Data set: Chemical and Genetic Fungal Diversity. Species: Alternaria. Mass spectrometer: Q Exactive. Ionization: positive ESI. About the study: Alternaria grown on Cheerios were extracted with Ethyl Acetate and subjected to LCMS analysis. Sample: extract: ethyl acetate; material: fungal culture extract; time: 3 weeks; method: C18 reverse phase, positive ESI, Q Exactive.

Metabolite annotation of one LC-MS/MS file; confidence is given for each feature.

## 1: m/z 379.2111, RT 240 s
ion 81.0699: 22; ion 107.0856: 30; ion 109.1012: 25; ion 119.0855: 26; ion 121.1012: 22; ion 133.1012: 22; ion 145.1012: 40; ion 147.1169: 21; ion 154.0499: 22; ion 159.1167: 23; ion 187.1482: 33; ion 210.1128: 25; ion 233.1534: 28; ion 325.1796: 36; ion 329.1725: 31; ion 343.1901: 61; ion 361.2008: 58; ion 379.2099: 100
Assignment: The ion is C21H31O6+.
Assigned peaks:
- 81.0699 C6H9+
- 107.0856 C8H11+
- 109.1012 C8H13+
- 119.0855 C9H11+
- 145.1012 C11H13+
- 159.1167 C12H15+
- 187.1482 C14H19+
- 233.1534 C15H21O2+
- 325.1796 C21H25O3+ (loss of 3 H2O)
- 343.1901 C21H27O4+ (loss of 2 H2O)
- 361.2008 C21H29O5+ (loss of H2O)
- 379.2099 precursor

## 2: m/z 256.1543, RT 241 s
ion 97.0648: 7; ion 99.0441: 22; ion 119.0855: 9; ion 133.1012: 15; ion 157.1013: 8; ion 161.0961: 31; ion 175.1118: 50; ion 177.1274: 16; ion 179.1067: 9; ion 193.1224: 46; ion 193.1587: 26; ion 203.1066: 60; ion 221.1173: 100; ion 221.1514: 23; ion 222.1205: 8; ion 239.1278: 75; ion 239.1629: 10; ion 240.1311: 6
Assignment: Likely formula C13H18O4 ([M+NH4]+, ion C13H22NO4+).
Chance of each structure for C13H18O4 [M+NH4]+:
- CC12CCC(O)(CC=CC3CC(=O)OC3C1)O2 0.06
- CC12CCC(=O)C(CCC(=O)O)C1CCC2=O 0.05
- none of these 0.89
Assigned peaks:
- 97.0648 C6H9O+
- 99.0441 C5H7O2+
- 119.0855 C9H11+
- 157.1013 C12H13+ (loss of CH9NO4)
- 161.0961 C11H13O+ (loss of C2H9NO3)
- 175.1118 C12H15O+ (loss of CH7NO3)
- 177.1274 C12H17O+ (loss of CH5NO3)
- 179.1067 C11H15O2+ (loss of C2H7NO2)
- 193.1224 C12H17O2+ (loss of CH5NO2)
- 203.1066 C13H15O2+ (loss of 2 H2O + NH3)
- 221.1173 C13H17O3+ (loss of H2O + NH3)
- 239.1278 C13H19O4+ (loss of NH3)

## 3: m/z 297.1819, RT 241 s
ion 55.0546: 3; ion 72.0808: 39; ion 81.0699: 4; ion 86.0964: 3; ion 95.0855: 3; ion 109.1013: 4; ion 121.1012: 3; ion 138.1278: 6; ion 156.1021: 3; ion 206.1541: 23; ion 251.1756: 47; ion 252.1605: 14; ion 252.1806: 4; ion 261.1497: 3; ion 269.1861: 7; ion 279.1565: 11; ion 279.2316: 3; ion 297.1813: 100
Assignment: The ion is C15H25N2O4+.
Assigned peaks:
- 55.0546 C4H7+
- 72.0808 C4H10N+
- 81.0699 C6H9+
- 86.0964 C5H12N+
- 95.0855 C7H11+
- 109.1013 C8H13+
- 138.1278 C9H16N+
- 156.1021 C8H14NO2+
- 206.1541 C13H20NO+ (loss of C2H5NO3)
- 251.1756 C14H23N2O2+ (loss of CH2O2)
- 269.1861 C14H25N2O3+ (loss of CO)
- 297.1813 precursor

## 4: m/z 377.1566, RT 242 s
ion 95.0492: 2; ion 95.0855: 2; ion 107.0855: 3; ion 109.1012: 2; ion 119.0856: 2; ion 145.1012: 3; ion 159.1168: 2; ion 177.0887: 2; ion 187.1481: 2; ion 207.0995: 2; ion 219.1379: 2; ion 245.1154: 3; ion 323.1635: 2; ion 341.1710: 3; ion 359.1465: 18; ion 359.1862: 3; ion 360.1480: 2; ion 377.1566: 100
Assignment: Likely formula C18H26O7 ([M+Na]+, ion C18H26NaO7+).
Assigned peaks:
- 95.0492 C6H7O+
- 95.0855 C7H11+
- 107.0855 C8H11+
- 109.1012 C8H13+
- 119.0856 C9H11+
- 145.1012 C11H13+
- 159.1168 C12H15+
- 177.0887 C9H14NaO2+
- 187.1481 C14H19+
- 207.0995 C10H16NaO3+
- 219.1379 C14H19O2+
- 245.1154 C13H18NaO3+
- 359.1465 C18H24NaO6+ (loss of H2O)
- 377.1566 precursor

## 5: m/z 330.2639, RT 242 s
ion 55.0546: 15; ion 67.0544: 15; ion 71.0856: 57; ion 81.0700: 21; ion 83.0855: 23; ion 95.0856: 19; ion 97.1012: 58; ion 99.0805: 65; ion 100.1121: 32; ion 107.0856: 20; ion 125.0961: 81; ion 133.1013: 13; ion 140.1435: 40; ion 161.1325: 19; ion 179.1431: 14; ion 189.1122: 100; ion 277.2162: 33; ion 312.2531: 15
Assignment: The ion is C18H36NO4+. Class: Fatty Acyls.
Assigned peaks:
- 55.0546 C4H7+
- 67.0544 C5H7+
- 71.0856 C5H11+
- 81.0700 C6H9+
- 83.0855 C6H11+
- 95.0856 C7H11+
- 97.1012 C7H13+
- 99.0805 C6H11O+
- 107.0856 C8H11+
- 125.0961 C8H13O+
- 161.1325 C12H17+
- 179.1431 C12H19O+
- 189.1122 C9H17O4+
- 277.2162 C18H29O2+ (loss of 2 H2O + NH3)
- 312.2531 C18H34NO3+ (loss of H2O)

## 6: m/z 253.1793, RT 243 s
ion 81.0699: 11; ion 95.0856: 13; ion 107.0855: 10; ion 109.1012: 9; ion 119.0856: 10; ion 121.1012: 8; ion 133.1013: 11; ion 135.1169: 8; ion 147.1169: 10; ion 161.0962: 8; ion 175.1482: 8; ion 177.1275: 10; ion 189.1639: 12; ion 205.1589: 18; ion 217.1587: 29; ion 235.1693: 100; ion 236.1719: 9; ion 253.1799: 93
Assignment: Likely formula C15H24O3 ([M+H]+, ion C15H25O3+).
Assigned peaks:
- 81.0699 C6H9+
- 95.0856 C7H11+
- 107.0855 C8H11+
- 109.1012 C8H13+
- 119.0856 C9H11+
- 175.1482 C13H19+ (loss of C2H6O3)
- 177.1275 C12H17O+ (loss of C3H8O2)
- 189.1639 C14H21+ (loss of CH2O2 + H2O)
- 205.1589 C14H21O+ (loss of CH4O2)
- 217.1587 C15H21O+ (loss of 2 H2O)
- 235.1693 C15H23O2+ (loss of H2O)
- 253.1799 precursor

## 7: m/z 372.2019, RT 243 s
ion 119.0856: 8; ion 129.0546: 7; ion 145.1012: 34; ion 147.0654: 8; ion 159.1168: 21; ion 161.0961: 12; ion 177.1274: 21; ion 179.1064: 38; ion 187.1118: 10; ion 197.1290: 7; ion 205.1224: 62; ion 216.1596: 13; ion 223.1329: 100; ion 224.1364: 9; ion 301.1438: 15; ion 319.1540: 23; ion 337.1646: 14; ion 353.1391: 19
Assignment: Likely formula C18H26O7 ([M+NH4]+, ion C18H30NO7+).
Assigned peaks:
- 119.0856 C9H11+
- 129.0546 C6H9O3+
- 145.1012 C11H13+
- 147.0654 C6H11O4+
- 159.1168 C12H15+
- 161.0961 C11H13O+
- 177.1274 C12H17O+
- 179.1064 C11H15O2+
- 187.1118 C13H15O+
- 205.1224 C13H17O2+
- 216.1596 C11H22NO3+
- 223.1329 C13H19O3+
- 301.1438 C18H21O4+ (loss of H9NO3)
- 319.1540 C18H23O5+ (loss of 2 H2O + NH3)
- 337.1646 C18H25O6+ (loss of H2O + NH3)

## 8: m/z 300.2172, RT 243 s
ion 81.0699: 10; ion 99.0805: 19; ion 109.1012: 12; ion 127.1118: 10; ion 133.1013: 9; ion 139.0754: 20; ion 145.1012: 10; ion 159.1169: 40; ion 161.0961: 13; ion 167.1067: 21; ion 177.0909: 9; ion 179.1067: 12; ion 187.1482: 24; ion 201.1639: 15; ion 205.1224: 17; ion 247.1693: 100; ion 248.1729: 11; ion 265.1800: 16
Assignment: Likely formula C16H26O4 ([M+NH4]+, ion C16H30NO4+).
Chance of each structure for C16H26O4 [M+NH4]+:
- CC12CCC3C(C)(C)C(O)CC(O)C3(C)C1CC(=O)O2 0.11
- CC12CC(O)C3C(C)(C)C(O)CCC3(C)C1CC(=O)O2 0.06
- none of these 0.83
Assigned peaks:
- 81.0699 C6H9+
- 99.0805 C6H11O+
- 109.1012 C8H13+
- 127.1118 C8H15O+
- 139.0754 C8H11O2+
- 145.1012 C11H13+
- 159.1169 C12H15+
- 161.0961 C11H13O+
- 167.1067 C10H15O2+
- 187.1482 C14H19+
- 201.1639 C15H21+ (loss of CH9NO4)
- 205.1224 C13H17O2+ (loss of C3H13NO2)
- 247.1693 C16H23O2+ (loss of 2 H2O + NH3)
- 265.1800 C16H25O3+ (loss of H2O + NH3)

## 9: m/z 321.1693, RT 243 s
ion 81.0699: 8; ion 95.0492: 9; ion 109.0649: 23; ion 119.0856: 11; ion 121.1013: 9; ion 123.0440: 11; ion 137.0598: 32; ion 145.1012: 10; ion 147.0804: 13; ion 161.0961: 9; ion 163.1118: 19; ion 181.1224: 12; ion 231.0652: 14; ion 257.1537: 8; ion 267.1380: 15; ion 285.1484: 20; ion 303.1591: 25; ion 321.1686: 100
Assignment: The ion is C18H25O5+.
Assigned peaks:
- 81.0699 C6H9+
- 95.0492 C6H7O+
- 109.0649 C7H9O+
- 119.0856 C9H11+
- 123.0440 C7H7O2+
- 137.0598 C8H9O2+
- 145.1012 C11H13+
- 147.0804 C10H11O+
- 161.0961 C11H13O+
- 163.1118 C11H15O+
- 181.1224 C11H17O2+
- 257.1537 C17H21O2+ (loss of CH2O2 + H2O)
- 267.1380 C18H19O2+ (loss of 3 H2O)
- 285.1484 C18H21O3+ (loss of 2 H2O)
- 303.1591 C18H23O4+ (loss of H2O)
- 321.1686 precursor

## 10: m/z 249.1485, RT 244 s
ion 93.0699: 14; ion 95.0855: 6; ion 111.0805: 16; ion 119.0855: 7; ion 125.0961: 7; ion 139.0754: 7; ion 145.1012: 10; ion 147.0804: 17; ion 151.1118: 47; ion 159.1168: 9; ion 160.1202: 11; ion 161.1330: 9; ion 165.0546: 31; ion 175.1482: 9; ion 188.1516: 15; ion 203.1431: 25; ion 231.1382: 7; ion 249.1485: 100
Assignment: The ion is C15H21O3+.
Assigned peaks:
- 93.0699 C7H9+
- 95.0855 C7H11+
- 111.0805 C7H11O+
- 119.0855 C9H11+
- 125.0961 C8H13O+
- 139.0754 C8H11O2+
- 145.1012 C11H13+
- 147.0804 C10H11O+
- 151.1118 C10H15O+ (loss of C5H6O2)
- 159.1168 C12H15+ (loss of C3H6O3)
- 161.1330 C12H17+ (loss of C3H4O3)
- 165.0546 C9H9O3+ (loss of C6H12)
- 175.1482 C13H19+ (loss of C2H2O3)
- 203.1431 C14H19O+ (loss of CH2O2)
- 231.1382 C15H19O2+ (loss of H2O)
- 249.1485 precursor

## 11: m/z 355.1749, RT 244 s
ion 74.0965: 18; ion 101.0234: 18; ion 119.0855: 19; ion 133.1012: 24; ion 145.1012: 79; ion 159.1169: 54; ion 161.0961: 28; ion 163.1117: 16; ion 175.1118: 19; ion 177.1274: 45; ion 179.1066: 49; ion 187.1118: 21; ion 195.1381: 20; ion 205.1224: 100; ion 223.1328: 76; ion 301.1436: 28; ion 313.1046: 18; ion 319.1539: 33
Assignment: Likely formula C18H26O7 ([M+H]+, ion C18H27O7+).
Assigned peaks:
- 101.0234 C4H5O3+
- 119.0855 C9H11+
- 145.1012 C11H13+
- 159.1169 C12H15+
- 161.0961 C11H13O+
- 163.1117 C11H15O+
- 175.1118 C12H15O+
- 177.1274 C12H17O+
- 179.1066 C11H15O2+
- 187.1118 C13H15O+
- 195.1381 C12H19O2+
- 205.1224 C13H17O2+
- 223.1328 C13H19O3+
- 301.1436 C18H21O4+ (loss of 3 H2O)
- 319.1539 C18H23O5+ (loss of 2 H2O)

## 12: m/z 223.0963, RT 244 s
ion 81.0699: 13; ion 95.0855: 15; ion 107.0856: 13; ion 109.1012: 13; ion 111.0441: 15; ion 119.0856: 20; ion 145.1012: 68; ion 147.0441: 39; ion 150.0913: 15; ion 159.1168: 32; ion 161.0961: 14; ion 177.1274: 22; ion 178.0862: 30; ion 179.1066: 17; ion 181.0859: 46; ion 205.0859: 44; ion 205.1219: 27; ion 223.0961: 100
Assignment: Likely formula C12H14O4 ([M+H]+, ion C12H15O4+).
Assigned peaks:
- 81.0699 C6H9+
- 95.0855 C7H11+
- 107.0856 C8H11+
- 109.1012 C8H13+
- 111.0441 C6H7O2+
- 119.0856 C9H11+
- 145.1012 C11H13+ (loss of CH2O4)
- 147.0441 C9H7O2+ (loss of C3H8O2)
- 161.0961 C11H13O+ (loss of CH2O3)
- 179.1066 C11H15O2+ (loss of CO2)
- 181.0859 C10H13O3+ (loss of C2H2O)
- 205.0859 C12H13O3+ (loss of H2O)
- 223.0961 precursor

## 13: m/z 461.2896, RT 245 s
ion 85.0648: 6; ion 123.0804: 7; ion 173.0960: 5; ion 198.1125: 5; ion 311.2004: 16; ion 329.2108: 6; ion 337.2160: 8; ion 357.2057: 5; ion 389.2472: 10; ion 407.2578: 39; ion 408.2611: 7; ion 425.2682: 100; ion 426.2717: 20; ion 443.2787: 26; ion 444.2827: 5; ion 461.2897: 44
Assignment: The ion is C27H41O6+. Class: Steroids and steroid derivatives.
Assigned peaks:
- 85.0648 C5H9O+
- 123.0804 C8H11O+
- 173.0960 C12H13O+
- 311.2004 C21H27O2+
- 329.2108 C21H29O3+
- 357.2057 C22H29O4+
- 389.2472 C27H33O2+ (loss of H8O4)
- 407.2578 C27H35O3+ (loss of 3 H2O)
- 425.2682 C27H37O4+ (loss of 2 H2O)
- 443.2787 C27H39O5+ (loss of H2O)
- 461.2897 precursor

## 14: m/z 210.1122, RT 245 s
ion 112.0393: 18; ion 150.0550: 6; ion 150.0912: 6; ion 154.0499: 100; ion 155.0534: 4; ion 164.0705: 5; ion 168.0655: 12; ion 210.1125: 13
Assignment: Likely formula C11H15NO3 ([M+H]+, ion C11H16NO3+).
Assigned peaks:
- 112.0393 C5H6NO2+ (loss of C6H10O)
- 150.0550 C8H8NO2+ (loss of C3H8O)
- 150.0912 C9H12NO+ (loss of C2H4O2)
- 154.0499 C7H8NO3+ (loss of C4H8)
- 164.0705 C9H10NO2+ (loss of C2H6O)
- 168.0655 C8H10NO3+ (loss of C3H6)
- 210.1125 precursor

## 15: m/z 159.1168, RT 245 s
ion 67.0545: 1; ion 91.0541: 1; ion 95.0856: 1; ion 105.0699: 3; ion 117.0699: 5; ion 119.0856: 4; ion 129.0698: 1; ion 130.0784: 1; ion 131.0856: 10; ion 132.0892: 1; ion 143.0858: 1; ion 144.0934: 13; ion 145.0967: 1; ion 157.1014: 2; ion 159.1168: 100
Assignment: The ion is C12H15+.
Assigned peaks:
- 67.0545 C5H7+ (loss of C7H8)
- 91.0541 C7H7+ (loss of C5H8)
- 95.0856 C7H11+ (loss of C5H4)
- 105.0699 C8H9+ (loss of C4H6)
- 117.0699 C9H9+ (loss of C3H6)
- 119.0856 C9H11+ (loss of C3H4)
- 129.0698 C10H9+ (loss of C2H6)
- 131.0856 C10H11+ (loss of C2H4)
- 143.0858 C11H11+ (loss of CH4)
- 144.0934 C11H12+•
- 159.1168 precursor

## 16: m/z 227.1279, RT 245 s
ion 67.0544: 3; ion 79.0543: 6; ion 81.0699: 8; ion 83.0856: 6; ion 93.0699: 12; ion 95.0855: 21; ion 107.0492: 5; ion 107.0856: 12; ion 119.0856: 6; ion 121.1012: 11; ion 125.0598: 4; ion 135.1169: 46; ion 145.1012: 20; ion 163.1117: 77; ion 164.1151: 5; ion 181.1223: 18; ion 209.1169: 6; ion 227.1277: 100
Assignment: Level 3: related to the [M+H]+ ion of Dodecanedioic acid, O=C(O)CCCCCCCCCCC(=O)O, with -H4 (-4.0313 Da). (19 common, 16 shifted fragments) Formula C12H18O4, [M+H]+. The scaffold is a hypothesis.
Assigned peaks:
- 67.0544 C5H7+
- 79.0543 C6H7+
- 81.0699 C6H9+
- 83.0856 C6H11+
- 93.0699 C7H9+
- 95.0855 C7H11+
- 107.0492 C7H7O+
- 107.0856 C8H11+
- 119.0856 C9H11+
- 125.0598 C7H9O2+
- 145.1012 C11H13+ (loss of CH6O4)
- 163.1117 C11H15O+ (loss of CH2O2 + H2O)
- 181.1223 C11H17O2+ (loss of CH2O2)
- 209.1169 C12H17O3+ (loss of H2O)
- 227.1277 precursor

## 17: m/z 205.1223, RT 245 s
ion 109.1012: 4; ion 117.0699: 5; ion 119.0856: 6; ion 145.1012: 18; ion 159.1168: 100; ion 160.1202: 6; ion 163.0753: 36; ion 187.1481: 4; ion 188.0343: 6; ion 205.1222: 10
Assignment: The ion is C13H17O2+. Co-elutes with 11, which gives this ion as a fragment: possibly formed in the source.
Assigned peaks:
- 109.1012 C8H13+ (loss of C5H4O2)
- 117.0699 C9H9+ (loss of C4H8O2)
- 119.0856 C9H11+ (loss of C4H6O2)
- 145.1012 C11H13+ (loss of C2H4O2)
- 159.1168 C12H15+ (loss of CH2O2)
- 163.0753 C10H11O2+ (loss of C3H6)
- 205.1222 precursor

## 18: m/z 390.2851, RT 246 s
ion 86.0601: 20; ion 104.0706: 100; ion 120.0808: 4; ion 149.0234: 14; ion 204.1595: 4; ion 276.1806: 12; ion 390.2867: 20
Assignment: Tentative composition C20H40NO6+. This ion alone may not settle the call.
Assigned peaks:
- 86.0601 C4H8NO+
- 104.0706 C4H10NO2+
- 120.0808 C8H10N+
- 149.0234 C8H5O3+
- 204.1595 C10H22NO3+
- 276.1806 C13H26NO5+
- 390.2867 precursor

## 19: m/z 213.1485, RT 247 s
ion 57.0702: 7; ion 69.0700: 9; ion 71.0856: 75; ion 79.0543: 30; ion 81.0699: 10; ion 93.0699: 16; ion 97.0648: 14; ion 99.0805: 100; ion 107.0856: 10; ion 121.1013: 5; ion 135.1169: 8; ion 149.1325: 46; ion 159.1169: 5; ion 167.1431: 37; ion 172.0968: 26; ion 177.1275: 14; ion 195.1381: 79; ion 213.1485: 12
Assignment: Likely formula C12H20O3 ([M+H]+, ion C12H21O3+).
Assigned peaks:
- 57.0702 C4H9+
- 69.0700 C5H9+
- 71.0856 C5H11+
- 79.0543 C6H7+
- 81.0699 C6H9+
- 93.0699 C7H9+
- 97.0648 C6H9O+
- 99.0805 C6H11O+
- 107.0856 C8H11+
- 149.1325 C11H17+ (loss of CH2O2 + H2O)
- 159.1169 C12H15+ (loss of 3 H2O)
- 167.1431 C11H19O+ (loss of CH2O2)
- 177.1275 C12H17O+ (loss of 2 H2O)
- 195.1381 C12H19O2+ (loss of H2O)
- 213.1485 precursor

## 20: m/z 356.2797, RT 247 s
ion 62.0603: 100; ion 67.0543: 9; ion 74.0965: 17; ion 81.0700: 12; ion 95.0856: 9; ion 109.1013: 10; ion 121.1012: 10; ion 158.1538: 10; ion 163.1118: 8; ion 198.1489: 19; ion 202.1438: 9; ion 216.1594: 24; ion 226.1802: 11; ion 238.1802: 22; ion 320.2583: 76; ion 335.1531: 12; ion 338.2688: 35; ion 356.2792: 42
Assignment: The ion is C20H38NO4+.
Assigned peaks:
- 62.0603 C2H8NO+
- 67.0543 C5H7+
- 74.0965 C4H12N+
- 81.0700 C6H9+
- 95.0856 C7H11+
- 109.1013 C8H13+
- 158.1538 C9H20NO+
- 163.1118 C11H15O+
- 198.1489 C11H20NO2+
- 202.1438 C10H20NO3+
- 216.1594 C11H22NO3+
- 226.1802 C13H24NO2+
- 238.1802 C14H24NO2+
- 320.2583 C20H34NO2+ (loss of 2 H2O)
- 338.2688 C20H36NO3+ (loss of H2O)
- 356.2792 precursor

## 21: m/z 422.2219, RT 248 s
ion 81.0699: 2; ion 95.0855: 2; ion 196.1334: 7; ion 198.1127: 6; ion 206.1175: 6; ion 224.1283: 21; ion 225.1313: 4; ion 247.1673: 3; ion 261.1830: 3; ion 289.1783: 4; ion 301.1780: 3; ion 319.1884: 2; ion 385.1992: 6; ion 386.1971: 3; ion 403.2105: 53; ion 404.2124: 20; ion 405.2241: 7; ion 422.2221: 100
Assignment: No annotation.

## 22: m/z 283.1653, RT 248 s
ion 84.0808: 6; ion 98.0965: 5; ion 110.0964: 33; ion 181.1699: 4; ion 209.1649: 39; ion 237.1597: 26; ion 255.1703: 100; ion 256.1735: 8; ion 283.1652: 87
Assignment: Likely formula C14H22N2O4 ([M+H]+, ion C14H23N2O4+). Class: Carboxylic acids and derivatives.
Assigned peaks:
- 84.0808 C5H10N+
- 98.0965 C6H12N+
- 110.0964 C7H12N+
- 181.1699 C11H21N2+
- 209.1649 C12H21N2O+ (loss of C2H2O3)
- 237.1597 C13H21N2O2+ (loss of CH2O2)
- 255.1703 C13H23N2O3+ (loss of CO)
- 283.1652 precursor

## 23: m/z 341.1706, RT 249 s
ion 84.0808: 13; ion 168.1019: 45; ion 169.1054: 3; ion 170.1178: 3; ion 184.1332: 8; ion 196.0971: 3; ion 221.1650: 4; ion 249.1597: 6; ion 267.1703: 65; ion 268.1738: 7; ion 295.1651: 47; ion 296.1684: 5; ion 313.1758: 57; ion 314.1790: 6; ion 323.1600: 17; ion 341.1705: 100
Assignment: Likely formula C16H24N2O6 ([M+H]+, ion C16H25N2O6+).
Assigned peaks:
- 84.0808 C5H10N+
- 168.1019 C9H14NO2+
- 170.1178 C9H16NO2+
- 184.1332 C10H18NO2+
- 196.0971 C10H14NO3+
- 221.1650 C13H21N2O+
- 249.1597 C14H21N2O2+ (loss of C2H4O4)
- 267.1703 C14H23N2O3+ (loss of C2H2O3)
- 295.1651 C15H23N2O4+ (loss of CH2O2)
- 313.1758 C15H25N2O5+ (loss of CO)
- 323.1600 C16H23N2O5+ (loss of H2O)
- 341.1705 precursor

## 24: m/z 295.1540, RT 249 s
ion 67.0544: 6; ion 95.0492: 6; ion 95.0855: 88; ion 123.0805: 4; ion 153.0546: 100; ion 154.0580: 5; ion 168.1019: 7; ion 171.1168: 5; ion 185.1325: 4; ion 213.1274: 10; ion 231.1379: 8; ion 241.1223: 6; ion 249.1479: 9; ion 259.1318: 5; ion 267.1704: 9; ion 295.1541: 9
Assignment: The ion is C16H23O5+.
Assigned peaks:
- 67.0544 C5H7+
- 95.0492 C6H7O+
- 95.0855 C7H11+
- 123.0805 C8H11O+
- 153.0546 C8H9O3+
- 171.1168 C13H15+
- 185.1325 C14H17+
- 213.1274 C15H17O+ (loss of CH6O4)
- 231.1379 C15H19O2+ (loss of CH2O2 + H2O)
- 241.1223 C16H17O2+ (loss of 3 H2O)
- 249.1479 C15H21O3+ (loss of CH2O2)
- 295.1541 precursor

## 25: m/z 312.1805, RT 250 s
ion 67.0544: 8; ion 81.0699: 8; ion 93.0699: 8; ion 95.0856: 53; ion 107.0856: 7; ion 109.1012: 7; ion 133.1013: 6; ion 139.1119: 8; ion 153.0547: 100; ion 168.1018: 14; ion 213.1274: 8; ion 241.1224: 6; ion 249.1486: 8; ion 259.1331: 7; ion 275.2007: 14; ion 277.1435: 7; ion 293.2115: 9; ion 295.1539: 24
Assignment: Likely formula C16H22O5 ([M+NH4]+, ion C16H26NO5+).
Assigned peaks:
- 67.0544 C5H7+
- 81.0699 C6H9+
- 93.0699 C7H9+
- 95.0856 C7H11+
- 107.0856 C8H11+
- 109.1012 C8H13+
- 139.1119 C9H15O+
- 153.0547 C8H9O3+
- 168.1018 C9H14NO2+
- 213.1274 C15H17O+ (loss of CH9NO4)
- 241.1224 C16H17O2+ (loss of H9NO3)
- 249.1486 C15H21O3+ (loss of CH5NO2)
- 259.1331 C16H19O3+ (loss of 2 H2O + NH3)
- 277.1435 C16H21O4+ (loss of H2O + NH3)
- 295.1539 C16H23O5+ (loss of NH3)

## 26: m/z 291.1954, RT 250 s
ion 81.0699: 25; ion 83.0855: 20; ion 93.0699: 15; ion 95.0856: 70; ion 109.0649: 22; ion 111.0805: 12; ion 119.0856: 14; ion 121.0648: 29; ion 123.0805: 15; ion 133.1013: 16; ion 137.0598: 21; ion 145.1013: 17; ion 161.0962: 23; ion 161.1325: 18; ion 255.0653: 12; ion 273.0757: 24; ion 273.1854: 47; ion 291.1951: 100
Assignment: The ion is C18H27O3+.
Assigned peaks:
- 81.0699 C6H9+
- 83.0855 C6H11+
- 93.0699 C7H9+
- 95.0856 C7H11+
- 109.0649 C7H9O+
- 111.0805 C7H11O+
- 119.0856 C9H11+
- 121.0648 C8H9O+
- 123.0805 C8H11O+
- 137.0598 C8H9O2+
- 145.1013 C11H13+
- 161.0962 C11H13O+
- 161.1325 C12H17+
- 273.1854 C18H25O2+ (loss of H2O)
- 291.1951 precursor

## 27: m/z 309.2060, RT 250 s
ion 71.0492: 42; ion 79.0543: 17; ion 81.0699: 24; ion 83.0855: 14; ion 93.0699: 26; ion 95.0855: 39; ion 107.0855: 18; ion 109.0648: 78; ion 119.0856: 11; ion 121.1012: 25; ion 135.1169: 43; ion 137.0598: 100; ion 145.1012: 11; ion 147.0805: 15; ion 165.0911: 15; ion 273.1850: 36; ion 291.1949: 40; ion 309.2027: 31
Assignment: The ion is C18H29O4+.
Assigned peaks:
- 71.0492 C4H7O+
- 79.0543 C6H7+
- 81.0699 C6H9+
- 83.0855 C6H11+
- 93.0699 C7H9+
- 95.0855 C7H11+
- 107.0855 C8H11+
- 109.0648 C7H9O+
- 119.0856 C9H11+
- 137.0598 C8H9O2+
- 145.1012 C11H13+
- 147.0805 C10H11O+
- 165.0911 C10H13O2+
- 273.1850 C18H25O2+ (loss of 2 H2O)
- 291.1949 C18H27O3+ (loss of H2O)
- 309.2027 precursor

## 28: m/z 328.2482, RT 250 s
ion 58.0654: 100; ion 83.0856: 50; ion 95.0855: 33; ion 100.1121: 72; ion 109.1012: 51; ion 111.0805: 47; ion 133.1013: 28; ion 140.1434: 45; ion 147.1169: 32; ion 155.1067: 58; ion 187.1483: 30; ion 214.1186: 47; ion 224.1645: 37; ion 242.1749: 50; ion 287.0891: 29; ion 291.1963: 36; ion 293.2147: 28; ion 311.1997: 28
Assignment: The ion is C18H34NO4+.
Assigned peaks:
- 58.0654 C3H8N+
- 83.0856 C6H11+
- 95.0855 C7H11+
- 100.1121 C6H14N+
- 109.1012 C8H13+
- 111.0805 C7H11O+
- 140.1434 C9H18N+
- 155.1067 C9H15O2+
- 224.1645 C13H22NO2+
- 242.1749 C13H24NO3+ (loss of C5H10O)

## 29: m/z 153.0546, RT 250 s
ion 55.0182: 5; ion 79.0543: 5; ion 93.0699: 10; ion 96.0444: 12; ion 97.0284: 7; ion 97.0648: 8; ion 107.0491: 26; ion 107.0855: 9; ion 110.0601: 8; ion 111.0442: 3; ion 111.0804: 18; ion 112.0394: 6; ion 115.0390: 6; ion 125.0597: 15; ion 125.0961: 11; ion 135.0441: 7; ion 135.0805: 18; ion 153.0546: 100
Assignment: The ion is C8H9O3+.
Assigned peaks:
- 55.0182 C3H3O+ (loss of C5H6O2)
- 79.0543 C6H7+ (loss of C2H2O3)
- 97.0284 C5H5O2+ (loss of C3H4O)
- 97.0648 C6H9O+ (loss of C2O2)
- 107.0491 C7H7O+ (loss of CH2O2)
- 111.0442 C6H7O2+ (loss of C2H2O)
- 115.0390 C5H7O3+ (loss of C3H2)
- 125.0597 C7H9O2+ (loss of CO)
- 135.0441 C8H7O2+ (loss of H2O)
- 153.0546 precursor
